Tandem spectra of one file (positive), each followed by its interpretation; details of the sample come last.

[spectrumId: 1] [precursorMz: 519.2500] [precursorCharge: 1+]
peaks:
  [88.9716,2]
  [115.8869,2]
  [190.0493,3] = C10H8NO3+
  [215.1390,3] = C10H19N2O3+
  [248.1376,3]
  [262.1520,4]
  [351.1646,3]
  [404.2255,4] = C18H31N5NaO4+
  [405.2109,5]
  [430.2410,34] = C20H33N5NaO4+ (loss of C2H3NO3)
  [448.2131,18]
  [483.5606,3]
  [488.8937,3]
  [502.2281,23] = C22H33N5NaO7+ (loss of NH3)
  [519.2538,100] = precursor
Result: C22H36N6NaO7+; most likely C22H36N6O7 as [M+Na]+. No structure assigned. Class: Polypeptides. It comes off at 1.4 min.
Structure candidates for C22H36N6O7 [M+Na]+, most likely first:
CCC(C)C(NC(=O)C1CCCN1C(=O)CN)C(=O)N1CCCC1C(=O)NC(CC(N)=O)C(=O)O (8%)
CC(C)CC(NC(=O)C1CCCN1C(=O)CN)C(=O)N1CCCC1C(=O)NC(CC(N)=O)C(=O)O (in silico) (3%)
none of these (89%)

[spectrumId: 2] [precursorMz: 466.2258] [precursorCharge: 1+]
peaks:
  [86.0601,1] = C4H8NO+
  [86.0965,1] = C5H12N+
  [110.0709,7] = C5H8N3+
  [111.0745,2]
  [112.0504,1] = C4H6N3O+
  [128.0315,1] = C3H7NNaO3+
  [138.0525,1] = C5H9NNaO2+
  [151.0473,1] = C5H8N2NaO2+
  [152.0320,1] = C5H7NNaO3+
  [169.0594,1]
  [173.1289,1]
  [183.1493,3] = C10H19N2O+
  [184.1530,3] = C6H19N5Na+
  [195.1106,1] = C8H16N2NaO2+
  [211.1049,1] = C8H16N2NaO3+
  [211.1434,1] = C11H19N2O2+
  [235.1188,5] = C11H15N4O2+
  [236.1226,4] = C8H18N3O5+
  [241.1159,12] = C9H18N2NaO4+
  [266.1115,1] = C10H17N3NaO4+
  [308.1584,1]
  [319.1312,2]
  [320.1594,2] = C16H22N3O4+
  [330.1905,1]
  [331.1945,4] = C12H28N4NaO5+
  [338.1677,24]
  [391.1947,3] = C17H28N4NaO5+ (loss of C2H5NO2)
  [421.2054,17] = C18H30N4NaO6+ (loss of CH3NO)
  [448.2753,9]
  [449.2005,10] = C19H30N4NaO7+ (loss of NH3)
  [466.2266,100] = precursor
Result: C19H33N5NaO7+; most likely C19H33N5O7 as [M+Na]+. No structure assigned. It comes off at 1.4 min.

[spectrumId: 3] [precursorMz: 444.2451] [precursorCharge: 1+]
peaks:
  [86.0963,4] = C5H12N+
  [130.0496,9] = C5H8NO3+
  [147.0762,33] = C5H11N2O3+
  [173.1282,10] = C8H17N2O2+
  [227.1025,7] = C10H15N2O4+
  [244.1288,100] = C10H18N3O4+
Result: C19H34N5O7+; most likely C19H33N5O7 as [M+H]+. No structure assigned. It comes off at 1.4 min.
Structure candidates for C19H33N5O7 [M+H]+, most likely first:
CCC(C)C(NC(=O)C(N)CO)C(=O)N1CCCC1C(=O)NC(CCC(N)=O)C(=O)O (in silico) (13%)
CC(C)CC(NC(=O)C(N)CO)C(=O)N1CCCC1C(=O)NC(CCC(N)=O)C(=O)O (in silico) (6%)
none of these (81%)

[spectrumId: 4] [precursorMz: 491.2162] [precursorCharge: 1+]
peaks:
  [166.0530,8] = C5H12NO3S+
  [171.0761,10] = C7H11N2O3+
  [182.0445,32] = C8H8NO4+
  [183.1490,5] = C10H19N2O+
  [229.1544,100] = C11H21N2O3+
  [235.0748,4]
  [246.0424,5] = C9H12NO5S+
  [263.0692,12]
Result: Composition C20H35N4O8S+; not identified further. It comes off at 1.5 min.

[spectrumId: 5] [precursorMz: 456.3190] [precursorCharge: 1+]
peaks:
  [84.0808,100] = C5H10N+
  [86.0965,24] = C5H12N+
  [101.1071,10] = C5H13N2+
  [111.0917,6] = C6H11N2+
  [116.0704,24] = C5H10NO2+
  [129.1020,47] = C6H13N2O+
  [147.0761,4] = C5H11N2O3+
  [165.1388,9] = C10H17N2+
  [169.1334,22] = C9H17N2O+
  [183.1490,53] = C10H19N2O+
  [197.1281,17] = C10H17N2O2+
  [197.1647,20] = C11H21N2O+
  [208.1444,6] = C11H18N3O+
  [209.1282,9] = C11H17N2O2+
  [210.1601,7] = C11H20N3O+
  [211.1440,37] = C11H19N2O2+
  [226.1551,20] = C11H20N3O2+
  [229.1542,19] = C11H21N2O3+
  [231.1703,13] = C11H23N2O3+
  [290.1866,5]
  [304.2008,8]
  [307.2135,7]
  [313.2601,7] = C16H33N4O2+
  [321.2286,11] = C17H29N4O2+
  [323.2441,9] = C17H31N4O2+
  [325.2230,5] = C16H29N4O3+
  [328.2222,29] = C16H30N3O4+
  [339.2391,7] = C17H31N4O3+
  [341.2537,19] = C17H33N4O3+
  [438.3063,31] = C22H40N5O4+ (loss of H2O)
  [439.2910,6] = C22H39N4O5+ (loss of NH3)
  [456.3182,99] = precursor
Result: C22H42N5O5+; most likely C22H41N5O5 as [M+H]+. No structure assigned. It comes off at 1.5 min.

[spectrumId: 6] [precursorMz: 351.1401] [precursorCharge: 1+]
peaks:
  [82.0651,5] = C5H8N+
  [84.0808,100] = C5H10N+
  [86.0963,4] = C5H12N+
  [130.0863,7] = C6H12NO2+
  [159.0294,4] = C7H11S2+
  [177.0401,10] = C7H13OS2+
  [187.0241,13] = C8H11OS2+
  [205.0350,15] = C8H13O2S2+
  [270.0976,27] = C13H20NOS2+ (loss of CH7NO3)
  [288.1080,63] = C13H22NO2S2+ (loss of CH5NO2)
  [333.1287,7] = C14H25N2O3S2+ (loss of H2O)
  [351.1400,89] = precursor
Result: C14H27N2O4S2+; most likely C14H26N2O4S2 as [M+H]+. No structure assigned. It comes off at 1.5 min.

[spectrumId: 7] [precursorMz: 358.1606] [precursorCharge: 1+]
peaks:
  [84.0444,22] = C4H6NO+
  [86.0964,62] = C5H12N+
  [88.0392,32] = C3H6NO2+
  [116.0341,23] = C4H6NO3+
  [129.0656,10] = C5H9N2O2+
  [134.0446,100] = C4H8NO4+
  [141.0656,8] = C6H9N2O2+
  [197.1281,77] = C10H17N2O2+
  [225.1232,11] = C11H17N2O3+
Result: C15H24N3O7+; most likely C15H23N3O7 as [M+H]+. No structure assigned. It comes off at 1.5 min.
Structure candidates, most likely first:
CC(C)CC(NC(=O)C1CCC(=O)N1)C(=O)NC(CC(=O)O)C(=O)O as [M+H]+ (in silico) (16%)
Glu-Leu-Asp, CC(C)CC(NC(=O)C(N)CCC(=O)O)C(=O)NC(CC(=O)O)C(=O)O as [M+H-H2O]+ (4%)
none of these (80%)

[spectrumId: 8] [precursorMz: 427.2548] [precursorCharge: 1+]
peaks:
  [86.0964,45] = C5H12N+
  [98.0599,25] = C5H8NO+
  [126.0547,23] = C6H8NO2+
  [167.1179,7] = C9H15N2O+
  [183.1490,92] = C10H19N2O+
  [195.1126,14] = C10H15N2O2+
  [211.1439,73] = C11H19N2O2+
  [215.1386,7] = C10H19N2O3+
  [217.1181,33] = C9H17N2O4+
  [229.1550,4] = C11H21N2O3+
  [233.1495,9] = C10H21N2O4+
  [308.1958,13] = C16H26N3O3+
  [312.1907,12] = C15H26N3O4+
  [314.1702,31] = C14H24N3O5+
  [326.2064,5] = C16H28N3O4+
  [330.2018,29] = C15H28N3O5+ (loss of C5H7NO)
  [427.2546,100] = precursor
Result: C20H35N4O6+; most likely C20H34N4O6 as [M+H]+. No structure assigned. Class: Polypeptides. It comes off at 1.5 min.
Structure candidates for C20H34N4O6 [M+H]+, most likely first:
CC(C)CC(NC(=O)C1CCCN1C(=O)C1CCCN1)C(=O)NC(C(=O)O)C(C)O (in silico) (10%)
CCC(C)C(NC(=O)C1CCCN1C(=O)C1CCCN1)C(=O)NC(C(=O)O)C(C)O (in silico) (6%)
none of these (84%)

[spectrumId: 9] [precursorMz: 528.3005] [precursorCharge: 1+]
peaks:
  [86.0965,19] = C5H12N+
  [110.0711,5] = C5H8N3+
  [171.1128,17] = C8H15N2O2+
  [181.0967,5] = C9H13N2O2+
  [183.1490,99] = C10H19N2O+
  [185.0921,5] = C8H13N2O3+
  [199.1072,22] = C9H15N2O3+
  [203.1022,95] = C8H15N2O4+
  [211.1438,59] = C11H19N2O2+
  [215.1388,13] = C10H19N2O3+
  [217.1182,100] = C9H17N2O4+
  [235.1195,5] = C11H15N4O2+
  [257.1120,5] = C11H17N2O5+
  [268.1641,8] = C13H22N3O3+
  [294.1808,5] = C15H24N3O3+
  [300.1554,9] = C13H22N3O5+
  [312.1910,52] = C15H26N3O4+
  [318.1648,35] = C13H24N3O6+
  [345.1671,5]
  [528.3066,16] = precursor
Result: C24H42N5O8+; most likely C24H41N5O8 as [M+H]+. No structure assigned. Class: Polypeptides. It comes off at 1.5 min.
Structure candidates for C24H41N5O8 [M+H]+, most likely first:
CC(C)CC(NC(=O)C1CCCN1)C(=O)NC(C(=O)N1CCCC1C(=O)NC(C(=O)O)C(C)O)C(C)O (in silico) (13%)
CCC(C)C(NC(=O)C1CCCN1)C(=O)NC(C(=O)N1CCCC1C(=O)NC(C(=O)O)C(C)O)C(C)O (in silico) (5%)
none of these (82%)

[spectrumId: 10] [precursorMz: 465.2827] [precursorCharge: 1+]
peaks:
  [86.0601,30] = C4H8NO+
  [86.0963,10] = C5H12N+
  [110.0711,100] = C5H8N3+
  [116.0705,15] = C5H10NO2+
  [120.0808,15] = C8H10N+
  [136.0756,45] = C8H10NO+
  [138.0661,8] = C6H8N3O+
  [143.0815,6] = C6H11N2O2+
  [164.1181,10] = C9H14N3+
  [169.1337,13] = C9H17N2O+
  [171.0763,10] = C7H11N2O3+
  [178.1336,17] = C10H16N3+
  [183.1490,26] = C10H19N2O+
  [187.0714,5] = C7H11N2O4+
  [197.1282,11] = C10H17N2O2+
  [209.1395,26] = C10H17N4O+
  [211.1432,13] = C11H19N2O2+
  [217.1087,5] = C11H13N4O+
  [223.1547,21]
  [231.1689,9]
  [233.1276,5] = C13H17N2O2+
  [235.1186,55] = C11H15N4O2+
  [237.1341,27] = C11H17N4O2+
  [251.1507,17] = C12H19N4O2+
  [261.1243,8] = C14H17N2O3+
  [316.1757,19] = C16H22N5O2+
  [318.1280,23]
  [328.2224,12] = C16H30N3O4+
  [330.1918,30] = C17H24N5O2+
  [332.2074,34] = C17H26N5O2+
  [350.2187,14] = C17H28N5O3+
  [447.2712,64] = C22H35N6O4+ (loss of H2O)
  [465.2816,19] = precursor
Result: C22H37N6O5+; most likely C22H36N6O5 as [M+H]+. No structure assigned. Class: Polypeptides. It comes off at 1.6 min.
Structure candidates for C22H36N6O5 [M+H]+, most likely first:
CC(C)CC(NC(=O)C1CCCN1C(=O)C(N)Cc1cnc[nH]1)C(=O)NC(C(=O)O)C(C)C (in silico) (8%)
CCC(C)C(NC(=O)C1CCCN1C(=O)C(N)Cc1cnc[nH]1)C(=O)NC(C(=O)O)C(C)C (in silico) (5%)
none of these (87%)

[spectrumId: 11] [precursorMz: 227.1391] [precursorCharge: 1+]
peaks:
  [86.0964,10] = C5H12N+
  [136.0994,2]
  [137.1071,8] = C8H13N2+ (loss of C3H6O3)
  [149.1072,28] = C9H13N2+ (loss of C2H6O3)
  [161.1071,3] = C10H13N2+ (loss of CH6O3)
  [163.1228,20] = C10H15N2+ (loss of CH2O2 + H2O)
  [165.1022,4] = C9H13N2O+ (loss of C2H6O2)
  [173.1069,2] = C11H13N2+ (loss of 3 H2O)
  [179.1176,4] = C10H15N2O+ (loss of CH4O2)
  [181.1334,3] = C10H17N2O+ (loss of CH2O2)
  [191.1176,48] = C11H15N2O+ (loss of 2 H2O)
  [209.1283,34] = C11H17N2O2+ (loss of H2O)
  [227.1389,100] = precursor
Result: C11H19N2O3+; most likely C11H18N2O3 as [M+H]+. No structure assigned. Class: Diazines. It comes off at 1.6 min.
Structure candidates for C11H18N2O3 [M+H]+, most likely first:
Cc1nc(C)c(CC(O)C(O)CO)nc1C (in silico) (12%)
none of these (88%)

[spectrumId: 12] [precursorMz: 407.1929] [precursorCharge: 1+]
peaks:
  [86.0600,90] = C4H8NO+
  [120.0806,42] = C8H10N+
  [143.0814,19] = C6H11N2O2+
  [147.0763,10] = C5H11N2O3+
  [171.0762,36] = C7H11N2O3+
  [233.1281,19] = C13H17N2O2+
  [260.1237,100] = C10H18N3O5+
  [261.1229,19] = C14H17N2O3+
  [407.1914,27] = precursor
Result: C19H27N4O6+; most likely C19H26N4O6 as [M+H]+. No structure assigned. Class: Carboxylic acids and derivatives. It comes off at 1.6 min.
Structure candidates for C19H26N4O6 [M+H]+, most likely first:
CC(NC(=O)CNC(=O)C1CC(O)CN1C(=O)C(N)Cc1ccccc1)C(=O)O (in silico) (20%)
none of these (80%)

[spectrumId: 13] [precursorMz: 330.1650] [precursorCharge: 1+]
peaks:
  [84.0444,5] = C4H6NO+
  [84.0809,8] = C5H10N+
  [85.0397,9] = C3H5N2O+
  [86.0964,28] = C5H12N+
  [96.0807,6] = C6H10N+
  [98.0600,10] = C5H8NO+
  [102.0549,19] = C4H8NO2+
  [106.0498,12] = C3H8NO3+
  [113.1070,14] = C6H13N2+
  [116.0704,5] = C5H10NO2+
  [120.0654,47] = C4H10NO3+
  [132.0656,6] = C5H10NO3+
  [141.1020,97] = C7H13N2O+
  [144.0653,65] = C6H10NO3+
  [169.0974,25] = C8H13N2O2+
  [169.1700,5] = C10H21N2+
  [171.1124,6] = C8H15N2O2+
  [197.1283,12] = C10H17N2O2+
  [197.1645,4] = C11H21N2O+
  [199.0715,5] = C8H11N2O4+
  [199.1073,4] = C9H15N2O3+
  [211.1076,100] = C10H15N2O3+
  [266.1494,17] = C13H20N3O3+ (loss of CH2O2 + H2O)
  [312.1546,82] = C14H22N3O5+ (loss of H2O)
Result: C14H24N3O6+; most likely C14H23N3O6 as [M+H]+. No structure assigned. Class: Carboxylic acids and derivatives. It comes off at 1.6 min.
Structure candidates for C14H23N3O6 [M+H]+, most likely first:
CC(C)CC1NC(=O)C(CC(=O)NC(C(=O)O)C(C)O)NC1=O (in silico) (13%)
none of these (87%)

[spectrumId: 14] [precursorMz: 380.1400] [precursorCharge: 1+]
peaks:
  [110.0712,12] = C5H8N3+
  [156.0265,86] = C4H7NNaO4+
  [176.0814,8] = C9H10N3O+
  [219.1105,16] = C10H16N2NaO2+
  [221.1029,25]
  [231.0734,10] = C10H12N2NaO3+
  [247.1053,19] = C11H16N2NaO3+
  [249.0798,5]
  [249.0977,19] = C10H17O7+
  [265.1157,11] = C11H18N2NaO4+
  [290.1472,7] = C13H21N3NaO3+ (loss of C2H2O4)
  [362.1342,4]
  [380.1437,100] = precursor
Result: C15H23N3NaO7+; most likely C15H23N3O7 as [M+Na]+. No structure assigned. It comes off at 1.6 min.

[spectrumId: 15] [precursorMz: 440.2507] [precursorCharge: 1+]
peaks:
  [86.0964,17] = C5H12N+
  [87.0553,18] = C3H7N2O+
  [98.0599,4] = C5H8NO+
  [116.0704,12] = C5H10NO2+
  [125.0709,5] = C6H9N2O+
  [127.0865,4] = C6H11N2O+
  [155.0814,9] = C7H11N2O2+
  [167.0813,15] = C8H11N2O2+
  [171.0760,7] = C7H11N2O3+
  [183.1489,25] = C10H19N2O+
  [184.1077,18] = C8H14N3O2+
  [195.0760,20] = C9H11N2O3+
  [196.0602,21] = C9H10NO4+
  [211.1438,25] = C11H19N2O2+
  [212.1027,100] = C9H14N3O3+
  [213.0867,23] = C9H13N2O4+
  [229.1545,5] = C11H21N2O3+
  [230.1134,19] = C9H16N3O4+
  [310.1388,8] = C14H20N3O5+
  [325.1863,14] = C15H25N4O4+
  [327.1658,40] = C14H23N4O5+
  [343.1978,7] = C15H27N4O5+ (loss of C5H7NO)
  [440.2495,48] = precursor
Result: C20H34N5O6+; most likely C20H33N5O6 as [M+H]+. No structure assigned. It comes off at 1.6 min.
Structure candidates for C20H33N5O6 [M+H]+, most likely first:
CC(C)CC(N)C(=O)N1CCCC1C(=O)NC(CC(N)=O)C(=O)N1CCCC1C(=O)O (in silico) (6%)
CCC(C)C(N)C(=O)N1CCCC1C(=O)NC(CC(N)=O)C(=O)N1CCCC1C(=O)O (in silico) (4%)
none of these (90%)

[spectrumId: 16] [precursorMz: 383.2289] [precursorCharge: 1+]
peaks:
  [127.0864,31] = C6H11N2O+
  [155.0813,45] = C7H11N2O2+
  [169.1333,6] = C9H17N2O+
  [183.1489,7] = C10H19N2O+
  [215.1389,12] = C10H19N2O3+
  [229.1544,100] = C11H21N2O3+
  [266.1130,6] = C12H16N3O4+
  [270.1440,4] = C12H20N3O4+
  [286.1754,25] = C13H24N3O4+ (loss of C5H7NO)
  [337.1861,6] = C16H25N4O4+ (loss of C2H6O)
  [337.2236,4] = C17H29N4O3+ (loss of CH2O2)
  [383.2286,30] = precursor
Result: C18H31N4O5+; most likely C18H30N4O5 as [M+H]+. No structure assigned. It comes off at 1.7 min.
Structure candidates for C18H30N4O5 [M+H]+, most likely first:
CCC(C)C(NC(=O)C1CCCN1C(=O)CNC(=O)C1CCCN1)C(=O)O (in silico) (9%)
CC(C)CC(NC(=O)C1CCCN1C(=O)CNC(=O)C1CCCN1)C(=O)O (in silico) (5%)
none of these (86%)

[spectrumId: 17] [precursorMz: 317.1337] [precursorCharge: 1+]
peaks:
  [84.0444,47] = C4H6NO+
  [102.0548,59] = C4H8NO2+
  [114.0911,5] = C6H12NO+
  [116.0705,6] = C5H10NO2+
  [130.0497,62] = C5H8NO3+
  [142.0861,75] = C7H12NO2+
  [148.0602,100] = C5H10NO4+
Result: C13H21N2O7+; most likely C13H20N2O7 as [M+H]+. No structure assigned. Class: Carboxylic acids and derivatives. It comes off at 1.7 min.
Structure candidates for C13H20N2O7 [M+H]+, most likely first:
CC(=O)C(=O)NC(C(=O)NC(CCC(=O)O)C(=O)O)C(C)C (in silico) (12%)
none of these (88%)

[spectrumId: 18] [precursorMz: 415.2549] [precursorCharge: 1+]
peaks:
  [127.0865,9] = C6H11N2O+
  [153.1021,12] = C8H13N2O+
  [155.0813,13] = C7H11N2O2+
  [169.1334,94] = C9H17N2O+
  [171.1126,100] = C8H15N2O2+
  [181.0970,5] = C9H13N2O2+
  [197.1282,59] = C10H17N2O2+
  [199.1074,86] = C9H15N2O3+
  [217.1545,46] = C10H21N2O3+
  [236.1393,5] = C12H18N3O2+
  [254.1494,4] = C12H20N3O3+
  [280.1647,9] = C14H22N3O3+
  [298.1754,61] = C14H24N3O4+
  [314.2066,39] = C15H28N3O4+
  [316.1860,4] = C14H26N3O5+ (loss of C5H9NO)
  [397.2446,6] = C19H33N4O5+ (loss of H2O)
  [415.2546,66] = precursor
Result: C19H35N4O6+; most likely C19H34N4O6 as [M+H]+. No structure assigned. Class: Polypeptides. It comes off at 1.7 min.
Structure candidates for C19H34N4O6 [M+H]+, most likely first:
CC(C)C(NC(=O)C(NC(=O)C1CCCN1C(=O)C(N)C(C)O)C(C)C)C(=O)O (in silico) (18%)
none of these (82%)

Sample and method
Sample origin: Pseudomonas
Mass spectrometer: Q Exactive
Preparation in this study: Crude Pseudomonas extract fractionated by SPE (20-100%) and numbered chromatographic fractions; LC-MS/MS on a Q Exactive.
Title: Fractions Pseudomonas
Tags: Bioactivity guided fractionation
MassIVE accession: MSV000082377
